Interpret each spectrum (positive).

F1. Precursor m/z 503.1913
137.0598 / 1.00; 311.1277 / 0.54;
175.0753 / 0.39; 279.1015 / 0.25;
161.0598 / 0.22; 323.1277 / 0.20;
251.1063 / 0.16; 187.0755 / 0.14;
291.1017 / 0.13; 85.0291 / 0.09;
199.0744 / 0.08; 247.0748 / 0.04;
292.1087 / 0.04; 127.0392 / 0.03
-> Composition C26H31O10+; not identified further. (p = 1.00). Eluted at 4.4 min.
Assigned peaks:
  85.0291: C4H5O2+
  137.0598: C8H9O2+
  161.0598: C10H9O2+
  175.0753: C11H11O2+
  187.0755: C12H11O2+
  247.0748: C17H11O2+
  251.1063: C17H15O2+
  279.1015: C18H15O3+
  291.1017: C19H15O3+
  311.1277: C19H19O4+ (loss of C7H12O6)
  323.1277: C20H19O4+ (loss of C6H12O6)

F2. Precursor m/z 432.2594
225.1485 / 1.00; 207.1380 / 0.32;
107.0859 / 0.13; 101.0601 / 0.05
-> Best ion formula, uncertain: C21H38NO8+. (p = 0.85). Eluted at 4.4 min.
Assigned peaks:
  101.0601: C5H9O2+
  107.0859: C8H11+
  207.1380: C13H19O2+
  225.1485: C13H21O3+

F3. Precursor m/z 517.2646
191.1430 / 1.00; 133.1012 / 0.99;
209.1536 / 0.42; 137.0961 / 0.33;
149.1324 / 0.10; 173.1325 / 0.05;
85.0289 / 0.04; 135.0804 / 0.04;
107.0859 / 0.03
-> Composition C25H41O11+; not identified further. (p = 1.00). Eluted at 4.5 min.
Assigned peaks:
  85.0289: C4H5O2+
  133.1012: C10H13+
  137.0961: C9H13O+
  149.1324: C11H17+
  173.1325: C13H17+
  191.1430: C13H19O+
  209.1536: C13H21O2+

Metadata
Source: Kerria japonica
Acquired on: Orbitrap Fusion
Preparation in this study: Methanolic extracts of plant tissue analysed on an Orbitrap Fusion mass spectrometer.
Material: leaf
Method: Orbitrap Fusion
Extract: methanol
Data set: Moroidin producing plant extracts
Tags: moroidin
